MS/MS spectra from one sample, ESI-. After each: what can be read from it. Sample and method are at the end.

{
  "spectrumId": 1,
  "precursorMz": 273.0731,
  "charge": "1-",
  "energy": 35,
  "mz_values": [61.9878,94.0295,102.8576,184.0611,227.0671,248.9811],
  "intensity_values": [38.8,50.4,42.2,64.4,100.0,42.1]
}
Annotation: The ion is C10H13N2O7-. Confidence 1.00. RT 3.6 min.
Annotated peaks: 94.0295 = C5H4NO-; 184.0611 = C8H10NO4-; 227.0671 = C9H11N2O5-

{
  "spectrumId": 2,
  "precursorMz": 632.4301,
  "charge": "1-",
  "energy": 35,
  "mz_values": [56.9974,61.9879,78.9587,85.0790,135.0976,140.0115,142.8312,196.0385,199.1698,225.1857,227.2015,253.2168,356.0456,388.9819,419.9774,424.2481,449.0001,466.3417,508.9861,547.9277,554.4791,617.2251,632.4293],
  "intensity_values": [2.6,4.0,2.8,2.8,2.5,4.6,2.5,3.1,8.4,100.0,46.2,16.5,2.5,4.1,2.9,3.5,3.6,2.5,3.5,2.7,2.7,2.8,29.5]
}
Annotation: Likely formula C33H64NO8P ([M-H]-, ion C33H63NO8P-). Confidence 0.98. RT 10.2 min.
Annotated peaks: 140.0115 = C2H7NO4P-; 199.1698 = C12H23O2-; 225.1857 = C14H25O2-; 227.2015 = C14H27O2-; 253.2168 = C16H29O2-; 632.4293 = C33H63NO8P- precursor

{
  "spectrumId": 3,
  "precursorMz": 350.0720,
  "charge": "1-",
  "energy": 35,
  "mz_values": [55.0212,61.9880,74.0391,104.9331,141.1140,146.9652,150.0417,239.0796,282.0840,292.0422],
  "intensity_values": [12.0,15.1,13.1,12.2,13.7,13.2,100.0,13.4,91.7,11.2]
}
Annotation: The ion is C11H13N5NaO7-. This ion alone may not settle the call. Confidence 0.97. RT 3.6 min.
Annotated peaks: 150.0417 = C5H4N5O-; 282.0840 = C10H12N5O5-; 292.0422 = C9H9N4NaO6-•

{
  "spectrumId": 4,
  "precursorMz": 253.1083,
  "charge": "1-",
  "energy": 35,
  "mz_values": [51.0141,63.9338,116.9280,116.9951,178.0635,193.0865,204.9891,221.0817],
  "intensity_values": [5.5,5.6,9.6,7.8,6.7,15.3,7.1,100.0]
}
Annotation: The ion is C13H17O5-. Confidence 0.99. RT 9.0 min.
Annotated peaks: 193.0865 = C11H13O3-; 221.0817 = C12H13O4-

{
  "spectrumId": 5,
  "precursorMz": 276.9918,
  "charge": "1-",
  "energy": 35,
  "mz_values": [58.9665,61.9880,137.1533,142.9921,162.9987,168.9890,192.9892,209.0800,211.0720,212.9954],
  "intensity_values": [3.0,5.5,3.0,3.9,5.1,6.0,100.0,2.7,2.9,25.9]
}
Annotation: The ion is C6H4F6NaO4-. This ion alone may not settle the call. Confidence 0.95. RT 8.4 min.
Annotated peaks: 168.9890 = C3H2F4NaO2-; 192.9892 = C5H2F4NaO2-; 212.9954 = C5H3F5NaO2-

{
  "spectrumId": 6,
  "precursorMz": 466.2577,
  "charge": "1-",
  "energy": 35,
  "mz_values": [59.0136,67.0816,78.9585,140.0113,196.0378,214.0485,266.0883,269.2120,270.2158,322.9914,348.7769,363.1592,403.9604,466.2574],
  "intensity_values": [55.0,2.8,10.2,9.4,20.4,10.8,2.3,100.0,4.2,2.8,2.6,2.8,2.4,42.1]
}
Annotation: The ion is C21H41NO8P-. Class: Glycerophospholipids. Confidence 0.98. RT 10.2 min.
Annotated peaks: 59.0136 = C2H3O2-; 78.9585 = O3P-; 140.0113 = C2H7NO4P-; 196.0378 = C5H11NO5P-; 214.0485 = C5H13NO6P-; 269.2120 = C16H29O3-; 466.2574 = C21H41NO8P- precursor

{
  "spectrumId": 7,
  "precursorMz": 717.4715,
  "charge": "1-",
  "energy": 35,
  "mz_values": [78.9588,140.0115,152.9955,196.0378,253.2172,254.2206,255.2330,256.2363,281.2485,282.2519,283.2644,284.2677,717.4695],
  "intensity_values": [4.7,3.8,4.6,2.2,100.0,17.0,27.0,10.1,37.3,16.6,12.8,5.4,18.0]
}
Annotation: Likely formula C38H71O10P ([M-H]-, ion C38H70O10P-). Class: Glycerophospholipids. Confidence 0.99. RT 10.6 min.
Annotated peaks: 78.9588 = O3P-; 152.9955 = C3H6O5P-; 253.2172 = C16H29O2-; 255.2330 = C16H31O2-; 281.2485 = C18H33O2-; 283.2644 = C18H35O2-; 717.4695 = C38H70O10P- precursor

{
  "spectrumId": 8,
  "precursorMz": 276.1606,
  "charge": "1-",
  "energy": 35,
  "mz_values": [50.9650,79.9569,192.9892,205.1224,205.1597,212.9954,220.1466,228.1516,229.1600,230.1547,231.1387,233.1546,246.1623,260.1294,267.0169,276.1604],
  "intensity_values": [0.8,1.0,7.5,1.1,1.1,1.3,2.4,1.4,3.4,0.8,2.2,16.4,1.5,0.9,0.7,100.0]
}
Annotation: The ion is C16H22NO3-. Class: Benzene and substituted derivatives. Confidence 1.00. RT 10.5 min.
Annotated peaks: 205.1224 = C13H17O2-; 205.1597 = C14H21O-; 220.1466 = C14H20O2-•; 230.1547 = C15H20NO-; 231.1387 = C15H19O2-; 233.1546 = C15H21O2-; 260.1294 = C15H18NO3-; 276.1604 = C16H22NO3- precursor

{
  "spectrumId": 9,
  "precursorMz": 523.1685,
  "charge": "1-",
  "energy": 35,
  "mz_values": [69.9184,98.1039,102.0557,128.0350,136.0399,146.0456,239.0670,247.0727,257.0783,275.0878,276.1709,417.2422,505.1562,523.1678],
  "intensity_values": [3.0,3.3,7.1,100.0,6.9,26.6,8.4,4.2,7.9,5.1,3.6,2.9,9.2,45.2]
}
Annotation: Likely formula C22H28N4O11 ([M-H]-, ion C22H27N4O11-). Confidence 0.93. RT 4.7 min.
Annotated peaks: 102.0557 = C4H8NO2-; 128.0350 = C5H6NO3-; 136.0399 = C7H6NO2-; 146.0456 = C5H8NO4-; 239.0670 = C10H11N2O5-; 247.0727 = C12H11N2O4-; 257.0783 = C10H13N2O6-; 275.0878 = C10H15N2O7-; 505.1562 = C22H25N4O10-; 523.1678 = C22H27N4O11- precursor
Chance of each structure for C22H28N4O11 [M-H]-: 49% Nc1ccc(C(=O)NC(CCC(=O)NC(CCC(=O)NC(CCC(=O)O)C(=O)O)C(=O)O)C(=O)O)cc1; 3% Nc1ccc(C(=O)NC(CCC(=O)O)C(=O)NC(CCC(=O)O)C(=O)NC(CCC(=O)O)C(=O)O)cc1; 48% other

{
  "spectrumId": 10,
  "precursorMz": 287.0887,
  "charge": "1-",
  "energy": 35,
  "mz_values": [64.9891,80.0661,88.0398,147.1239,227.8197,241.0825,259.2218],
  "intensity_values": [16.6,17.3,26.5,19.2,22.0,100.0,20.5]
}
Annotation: The ion is C11H15N2O7-. Confidence 0.99. RT 4.6 min.
Annotated peaks: 88.0398 = C3H6NO2-; 241.0825 = C10H13N2O5-

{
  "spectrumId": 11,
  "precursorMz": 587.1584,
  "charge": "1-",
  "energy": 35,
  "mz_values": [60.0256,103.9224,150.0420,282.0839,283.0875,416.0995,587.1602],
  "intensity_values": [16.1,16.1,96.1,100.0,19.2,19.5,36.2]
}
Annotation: The ion is C20H24N10NaO10-. This ion alone may not settle the call. Confidence 0.97. RT 4.0 min.
Annotated peaks: 150.0420 = C5H4N5O-; 587.1602 = C20H24N10NaO10- precursor

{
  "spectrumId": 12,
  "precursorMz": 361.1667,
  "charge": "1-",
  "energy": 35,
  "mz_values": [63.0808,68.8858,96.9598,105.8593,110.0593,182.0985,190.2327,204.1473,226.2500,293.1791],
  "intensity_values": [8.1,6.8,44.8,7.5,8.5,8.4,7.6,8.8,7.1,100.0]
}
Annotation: Likely formula C14H30O4S ([M-H+HCOONa]-, ion C15H30NaO6S-). This ion alone may not settle the call. Confidence 0.92. RT 11.1 min.
Annotated peaks: 96.9598 = HO4S-; 293.1791 = C14H29O4S-

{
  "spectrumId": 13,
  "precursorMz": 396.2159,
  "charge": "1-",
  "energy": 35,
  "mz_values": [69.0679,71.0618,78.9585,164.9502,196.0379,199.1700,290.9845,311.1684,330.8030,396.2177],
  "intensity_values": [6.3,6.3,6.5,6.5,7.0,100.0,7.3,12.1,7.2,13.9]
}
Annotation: Level 3: LPE 12:0 | C17H36NO7P | [M-H]-. RT 10.1 min.
Annotated peaks: 78.9585 = O3P-; 196.0379 = C5H11NO5P-; 199.1700 = C12H23O2-; 396.2177 = C17H35NO7P- precursor

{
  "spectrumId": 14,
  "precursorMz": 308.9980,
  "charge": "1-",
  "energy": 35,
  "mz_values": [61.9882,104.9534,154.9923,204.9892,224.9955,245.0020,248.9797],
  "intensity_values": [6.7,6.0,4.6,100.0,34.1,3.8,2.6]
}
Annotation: Likely formula C6H5F7O2 ([M-H+HCOONa]-, ion C7H5F7NaO4-). This ion alone may not settle the call. Confidence 0.91. RT 8.4 min.
Annotated peaks: 224.9955 = C6H3F5NaO2-

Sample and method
Organism: Vibrio cholerae
Acquired on: Thermo Fusion Orbitrap
Material: bacterial cells
Method: rp neg
Strain: N16961 background
Data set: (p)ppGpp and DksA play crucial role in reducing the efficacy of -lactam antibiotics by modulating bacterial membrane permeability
